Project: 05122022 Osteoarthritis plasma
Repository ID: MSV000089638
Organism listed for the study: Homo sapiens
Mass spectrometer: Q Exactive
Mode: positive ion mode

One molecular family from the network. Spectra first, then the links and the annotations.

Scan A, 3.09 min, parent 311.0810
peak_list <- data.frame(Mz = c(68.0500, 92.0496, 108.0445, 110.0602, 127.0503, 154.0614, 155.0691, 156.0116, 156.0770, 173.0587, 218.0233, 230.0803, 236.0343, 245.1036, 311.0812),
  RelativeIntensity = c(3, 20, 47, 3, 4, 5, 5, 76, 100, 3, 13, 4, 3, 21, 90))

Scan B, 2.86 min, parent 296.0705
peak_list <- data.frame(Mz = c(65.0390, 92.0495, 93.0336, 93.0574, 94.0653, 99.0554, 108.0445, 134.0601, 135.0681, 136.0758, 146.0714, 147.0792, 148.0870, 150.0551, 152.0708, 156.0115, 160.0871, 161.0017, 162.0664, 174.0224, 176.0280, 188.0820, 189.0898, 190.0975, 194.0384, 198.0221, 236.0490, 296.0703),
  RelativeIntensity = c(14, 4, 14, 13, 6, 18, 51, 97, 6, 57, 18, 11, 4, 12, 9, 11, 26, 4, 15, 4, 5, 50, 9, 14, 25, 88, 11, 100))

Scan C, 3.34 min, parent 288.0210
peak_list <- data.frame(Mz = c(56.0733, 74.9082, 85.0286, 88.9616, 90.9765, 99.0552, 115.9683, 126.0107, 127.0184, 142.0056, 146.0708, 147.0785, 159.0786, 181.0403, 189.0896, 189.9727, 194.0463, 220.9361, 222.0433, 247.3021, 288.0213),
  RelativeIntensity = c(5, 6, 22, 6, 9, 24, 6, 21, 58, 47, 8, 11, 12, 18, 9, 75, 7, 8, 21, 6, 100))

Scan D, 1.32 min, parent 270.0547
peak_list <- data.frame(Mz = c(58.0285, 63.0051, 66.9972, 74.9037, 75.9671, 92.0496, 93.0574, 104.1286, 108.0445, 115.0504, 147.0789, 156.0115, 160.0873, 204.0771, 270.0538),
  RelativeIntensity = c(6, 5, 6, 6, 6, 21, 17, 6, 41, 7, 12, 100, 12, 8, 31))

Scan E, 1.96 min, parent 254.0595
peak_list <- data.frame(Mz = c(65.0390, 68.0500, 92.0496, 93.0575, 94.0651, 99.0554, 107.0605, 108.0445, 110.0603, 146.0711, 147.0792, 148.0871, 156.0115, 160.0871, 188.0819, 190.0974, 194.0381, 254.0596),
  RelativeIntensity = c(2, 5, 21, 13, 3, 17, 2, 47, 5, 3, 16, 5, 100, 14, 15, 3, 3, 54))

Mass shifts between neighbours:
E to B: +42.0110, +C2H2O
E to D: +15.9953, +O
E to C: +33.9615, +Cl -H
E to A: +57.0215, +C2H3NO

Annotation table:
B: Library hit: Acetyl-sulfamethoxazole; C12H13N3O4S; [M+H]+; CC(=O)Nc1ccc(S(=O)(=O)Nc2cc(C)on2)cc1.
E: Composition C10H12N3O3S+; not identified further.
D: Likely formula C10H11N3O4S ([M+H]+, ion C10H12N3O4S+).
C: Likely formula C10H10ClN3O3S ([M+H]+, ion C10H11ClN3O3S+).
A: [M+H]+, C12H14N4O4S, COc1cc(NS(=O)(=O)c2ccc(N)cc2)nc(OC)n1, Sulfadimethoxine [level 2] The isomer Sulfadoxine (COc1ncnc(NS(=O)(=O)c2ccc(N)cc2)c1OC) fits about as well.
